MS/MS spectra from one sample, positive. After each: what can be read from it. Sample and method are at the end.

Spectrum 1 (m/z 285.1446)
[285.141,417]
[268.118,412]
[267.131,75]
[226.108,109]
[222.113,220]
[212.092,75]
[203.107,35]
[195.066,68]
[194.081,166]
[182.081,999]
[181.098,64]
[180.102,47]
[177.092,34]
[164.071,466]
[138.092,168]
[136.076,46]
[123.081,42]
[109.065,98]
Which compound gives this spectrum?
Composition C13H21N2O5+; not identified further. Confidence 1.00. Retention time: 3.6 min.
Peaks:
- 109.065 C7H9O+
- 123.081 C8H11O+
- 136.076 C8H10NO+
- 138.092 C8H12NO+
- 164.071 C9H10NO2+
- 180.102 C10H14NO2+
- 181.098 C9H13N2O2+
- 182.081 C9H12NO3+
- 194.081 C10H12NO3+ (C3H9NO2 lost)
- 195.066 C10H11O4+ (C3H10N2O lost)
- 212.092 C10H14NO4+ (C3H7NO lost)
- 222.113 C12H16NO3+ (CH5NO2 lost)
- 226.108 C11H16NO4+ (C2H5NO lost)
- 268.118 C13H18NO5+ (NH3 lost)

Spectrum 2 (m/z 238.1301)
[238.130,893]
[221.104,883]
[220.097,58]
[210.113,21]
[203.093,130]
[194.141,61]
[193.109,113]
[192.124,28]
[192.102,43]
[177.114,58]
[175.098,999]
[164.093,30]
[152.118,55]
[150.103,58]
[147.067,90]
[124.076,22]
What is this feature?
Likely formula C10H15N5O2 ([M+H]+, ion C10H16N5O2+). Confidence 0.90. Retention time: 3.6 min.
Peaks:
- 147.067 C7H7N4+ (C3H9NO2 lost)
- 150.103 C8H12N3+ (C2H4N2O2 lost)
- 152.118 C8H14N3+ (C2H2N2O2 lost)
- 175.098 C9H11N4+ (CH5NO2 lost)
- 193.109 C9H13N4O+ (CH3NO lost)
- 203.093 C10H11N4O+ (H2O + NH3 lost)
- 221.104 C10H13N4O2+ (NH3 lost)
- 238.130 C10H16N5O2+ (precursor)

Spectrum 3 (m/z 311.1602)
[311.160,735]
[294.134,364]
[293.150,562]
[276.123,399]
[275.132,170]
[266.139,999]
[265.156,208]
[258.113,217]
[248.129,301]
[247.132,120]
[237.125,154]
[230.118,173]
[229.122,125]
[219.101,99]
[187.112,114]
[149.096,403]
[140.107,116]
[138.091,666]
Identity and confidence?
Composition C15H23N2O5+; not identified further. Confidence 0.99. Retention time: 4.0 min.
Peaks:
- 138.091 C8H12NO+
- 140.107 C8H14NO+
- 149.096 C10H13O+
- 187.112 C13H15O+
- 219.101 C13H15O3+ (C2H8N2O2 lost)
- 230.118 C14H16NO2+ (CH7NO3 lost)
- 248.129 C14H18NO3+ (CH5NO2 lost)
- 258.113 C15H16NO3+ (2 H2O + NH3 lost)
- 265.156 C14H21N2O3+ (CH2O2 lost)
- 266.139 C14H20NO4+ (CH3NO lost)
- 276.123 C15H18NO4+ (H2O + NH3 lost)
- 293.150 C15H21N2O4+ (H2O lost)
- 294.134 C15H20NO5+ (NH3 lost)
- 311.160 C15H23N2O5+ (precursor)

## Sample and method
Source given for the study: environmental samples
Acquired on: Q Exactive
Study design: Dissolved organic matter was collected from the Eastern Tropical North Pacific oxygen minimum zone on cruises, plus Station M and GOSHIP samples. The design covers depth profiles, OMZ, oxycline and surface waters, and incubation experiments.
Extract: solid phase extraction (PPL), methanol
Method: C18 reverse phase, Q Exactive, positive ESI
Material: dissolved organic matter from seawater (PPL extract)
Dataset: Lab ETNP 2017 and 2018
MassIVE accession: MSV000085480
